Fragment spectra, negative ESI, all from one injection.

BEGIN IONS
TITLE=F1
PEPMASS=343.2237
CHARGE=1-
116.0718 20 C5H10NO2-
129.1034 34 C6H13N2O-
171.1142 7 C8H15N2O2-
215.1038 15 C9H15N2O4-
343.2238 100 C17H31N2O5- (precursor)
END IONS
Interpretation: Ion C17H31N2O5-, likely [M-H]- of C17H32N2O5; structure open. Class: Carboxylic acids and derivatives.
Possible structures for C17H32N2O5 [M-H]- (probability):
CCCCCCCC(O)CC(=O)NCC(=O)NC(C(=O)O)C(C)C (in silico) 0.22
not listed 0.78

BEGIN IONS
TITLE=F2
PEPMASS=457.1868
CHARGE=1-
117.0196 80 C4H5O4-
313.1812 65 C20H25O3-
357.1705 14 C21H25O5-
369.2075 16 C23H29O4- (C2O4 lost)
413.1968 14 C24H29O6- (CO2 lost)
457.1886 100 C25H29O8- (precursor)
END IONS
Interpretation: The ion is C25H29O8-.

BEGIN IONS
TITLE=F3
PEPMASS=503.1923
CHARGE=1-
117.0194 49 C4H5O4-
313.1810 35 C20H25O3-
457.1873 100 C25H29O8- (CH2O2 lost)
503.1931 54 C26H31O10- (precursor)
END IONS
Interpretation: The ion is C26H31O10-.

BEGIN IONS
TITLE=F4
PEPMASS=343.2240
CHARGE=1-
116.0719 19 C5H10NO2-
129.1035 34 C6H13N2O-
171.1143 7 C8H15N2O2-
215.1040 16 C9H15N2O4-
343.2241 100 C17H31N2O5- (precursor)
END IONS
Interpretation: Ion C17H31N2O5-, likely [M-H]- of C17H32N2O5; structure open. Class: Carboxylic acids and derivatives.
Possible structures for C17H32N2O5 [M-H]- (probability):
CCCCCCCC(O)CC(=O)NCC(=O)NC(C(=O)O)C(C)C (in silico) 0.22
not listed 0.78

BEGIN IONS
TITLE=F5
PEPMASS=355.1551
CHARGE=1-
117.0194 12 C4H5O4-
129.1033 8
211.1493 11 C16H19-
255.1393 61 C17H19O2-
267.1756 19 C19H23O- (C2O4 lost)
311.1654 13 C20H23O3- (CO2 lost)
355.1556 100 C21H23O5- (precursor)
END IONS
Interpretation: The ion is C21H23O5-.

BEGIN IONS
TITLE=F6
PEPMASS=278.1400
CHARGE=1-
85.0169 6
147.0454 11 C9H7O2-
164.0721 13 C9H10NO2-
278.1401 100 C15H20NO4- (precursor)
END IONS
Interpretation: Ion C15H20NO4-, likely [M-H]- of C15H21NO4; structure open. Class: Carboxylic acids and derivatives.
Possible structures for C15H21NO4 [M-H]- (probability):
CC(C)(C)OCC(=O)NC(Cc1ccccc1)C(=O)O 0.15
CC(C)CC(O)C(=O)NC(Cc1ccccc1)C(=O)O 0.09
2-[(2-butoxyacetyl)amino]-3-phenylpropanoic acid, CCCCOCC(=O)NC(Cc1ccccc1)C(=O)O 0.04
not listed 0.72

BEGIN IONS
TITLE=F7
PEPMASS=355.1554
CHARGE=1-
117.0194 12 C4H5O4-
129.1034 9
211.1492 12 C16H19-
255.1392 58 C17H19O2-
267.1755 19 C19H23O- (C2O4 lost)
311.1655 15 C20H23O3- (CO2 lost)
355.1555 100 C21H23O5- (precursor)
END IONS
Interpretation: The ion is C21H23O5-.

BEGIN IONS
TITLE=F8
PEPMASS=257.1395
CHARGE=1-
163.1130 85 C11H15O- (C2H6O4 lost)
181.1236 54 C11H17O2- (C2H4O3 lost)
195.1391 100 C12H19O2- (CH2O3 lost)
213.1497 95 C12H21O3- (CO2 lost)
225.1134 78 C12H17O4- (CH4O lost)
257.1397 79 C13H21O5- (precursor)
END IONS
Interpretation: Ion C13H21O5-, likely [M-H]- of C13H22O5; structure open.

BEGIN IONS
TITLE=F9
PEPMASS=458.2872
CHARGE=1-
72.0453 39 C3H6NO-
74.0245 58 C2H4NO2-
129.1034 38 C6H13N2O-
186.1249 52 C8H16N3O2-
286.1410 23 C12H20N3O5-
414.2612 84 C20H36N3O6- (C2H4O lost)
458.2876 100 C22H40N3O7- (precursor)
END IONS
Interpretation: Ion C22H40N3O7-, likely [M-H]- of C22H41N3O7; structure open.

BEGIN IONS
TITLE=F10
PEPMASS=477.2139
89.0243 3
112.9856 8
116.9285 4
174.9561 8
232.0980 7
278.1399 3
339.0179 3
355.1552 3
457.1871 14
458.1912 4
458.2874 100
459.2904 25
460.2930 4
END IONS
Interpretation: Not annotated.

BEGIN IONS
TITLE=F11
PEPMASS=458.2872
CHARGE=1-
72.0454 2 C3H6NO-
73.0293 2 C3H5O2-
74.0246 12 C2H4NO2-
117.0193 16 C4H5O4-
118.0228 3
138.0561 2 C7H8NO2-
173.0930 3 C7H13N2O3-
186.1247 12 C8H16N3O2-
197.0931 2 C9H13N2O3-
228.1350 2 C10H18N3O3-
272.1252 8 C11H18N3O5-
286.1409 4 C12H20N3O5-
313.1810 3 C20H25O3-
314.1844 13 C15H26N2O5-•
358.1741 3 C16H26N2O7-•
370.2117 3 C18H30N2O6-•
396.2495 3
414.2006 3
414.2602 26 C20H36N3O6- (C2H4O lost)
458.2864 100 C22H40N3O7- (precursor)
END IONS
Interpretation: Ion C22H40N3O7-, likely [M-H]- of C22H41N3O7; structure open.

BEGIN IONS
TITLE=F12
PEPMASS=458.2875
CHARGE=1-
72.0453 12 C3H6NO-
73.0293 11 C3H5O2-
73.0405 5 C2H5N2O-
74.0246 49 C2H4NO2-
117.0194 34 C4H5O4-
118.0228 6
129.1034 23 C6H13N2O-
138.0560 6 C7H8NO2-
155.0827 9 C7H11N2O2-
155.1189 6 C8H15N2O-
173.0936 9 C7H13N2O3-
186.1250 61 C8H16N3O2-
272.1258 7 C11H18N3O5-
313.1813 6 C20H25O3-
314.1844 23 C15H26N2O5-•
358.1740 6 C16H26N2O7-•
370.2116 6 C18H30N2O6-•
414.2607 49 C20H36N3O6- (C2H4O lost)
458.2886 100 C22H40N3O7- (precursor)
END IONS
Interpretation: Ion C22H40N3O7-, likely [M-H]- of C22H41N3O7; structure open.

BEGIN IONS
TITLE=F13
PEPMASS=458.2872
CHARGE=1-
72.0453 2 C3H6NO-
73.0292 2 C3H5O2-
74.0245 12 C2H4NO2-
117.0194 18 C4H5O4-
118.0228 4
138.0560 3 C7H8NO2-
173.0932 2 C7H13N2O3-
186.1248 11 C8H16N3O2-
197.0931 2 C9H13N2O3-
228.1354 2 C10H18N3O3-
272.1253 8 C11H18N3O5-
286.1409 3 C12H20N3O5-
313.1807 4 C20H25O3-
314.1844 14 C15H26N2O5-•
358.1745 3 C16H26N2O7-•
370.2112 4 C18H30N2O6-•
396.2502 3 C20H34N3O5- (C2H6O2 lost)
414.2001 4
414.2601 24 C20H36N3O6- (C2H4O lost)
458.2863 100 C22H40N3O7- (precursor)
END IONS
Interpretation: Ion C22H40N3O7-, likely [M-H]- of C22H41N3O7; structure open.

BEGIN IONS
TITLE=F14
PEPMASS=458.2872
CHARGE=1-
72.0453 10 C3H6NO-
74.0245 15 C2H4NO2-
186.1250 15 C8H16N3O2-
286.1411 13 C12H20N3O5-
414.2611 33 C20H36N3O6- (C2H4O lost)
458.2875 100 C22H40N3O7- (precursor)
END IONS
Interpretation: Ion C22H40N3O7-, likely [M-H]- of C22H41N3O7; structure open.

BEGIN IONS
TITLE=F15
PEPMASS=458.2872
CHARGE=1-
72.0444 4
74.0237 10
117.0194 10 C4H5O4-
118.0228 2
118.0509 2 C4H8NO3-
138.0561 3 C7H8NO2-
173.0934 3 C7H13N2O3-
186.1249 11 C8H16N3O2-
272.1256 7 C11H18N3O5-
286.1410 5 C12H20N3O5-
313.1814 2 C20H25O3-
314.1848 7 C15H26N2O5-•
357.2406 2 C18H33N2O5-
358.1744 2
370.2113 2
396.2503 2 C20H34N3O5- (C2H6O2 lost)
414.2032 2
414.2607 26 C20H36N3O6- (C2H4O lost)
458.2875 100 C22H40N3O7- (precursor)
END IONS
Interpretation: Ion C22H40N3O7-, likely [M-H]- of C22H41N3O7; structure open.

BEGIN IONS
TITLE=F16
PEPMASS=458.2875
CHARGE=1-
72.0454 3 C3H6NO-
73.0293 1 C3H5O2-
74.0246 11 C2H4NO2-
117.0196 12 C4H5O4-
118.0230 2
118.0511 1 C4H8NO3-
138.0563 2 C7H8NO2-
155.0832 1 C7H11N2O2-
173.0934 3 C7H13N2O3-
186.1249 11 C8H16N3O2-
197.0935 1 C9H13N2O3-
228.1356 2 C10H18N3O3-
230.1149 1 C9H16N3O4-
272.1256 8 C11H18N3O5-
286.1410 4 C12H20N3O5-
313.1812 2 C20H25O3-
314.1845 9 C15H26N2O5-•
357.2397 2 C18H33N2O5-
358.1745 2
370.2114 2
396.2503 3 C20H34N3O5- (C2H6O2 lost)
414.2013 2
414.2606 25 C20H36N3O6- (C2H4O lost)
458.2870 100 C22H40N3O7- (precursor)
END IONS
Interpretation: Ion C22H40N3O7-, likely [M-H]- of C22H41N3O7; structure open.

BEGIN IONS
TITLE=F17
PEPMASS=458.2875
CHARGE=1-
72.0453 9 C3H6NO-
74.0246 14 C2H4NO2-
186.1247 12 C8H16N3O2-
286.1410 10 C12H20N3O5-
414.2612 30 C20H36N3O6- (C2H4O lost)
458.2877 100 C22H40N3O7- (precursor)
END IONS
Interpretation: Ion C22H40N3O7-, likely [M-H]- of C22H41N3O7; structure open.

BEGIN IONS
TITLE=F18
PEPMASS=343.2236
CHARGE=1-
102.0561 28 C4H8NO2-
115.0878 19 C5H11N2O-
159.0775 5 C6H11N2O3-
171.1142 5 C8H15N2O2-
201.0883 9 C8H13N2O4-
215.1040 22 C9H15N2O4-
328.9984 5
343.2239 100 C17H31N2O5- (precursor)
END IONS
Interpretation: Ion formula probably C17H31N2O5-. Class: Carboxylic acids and derivatives.
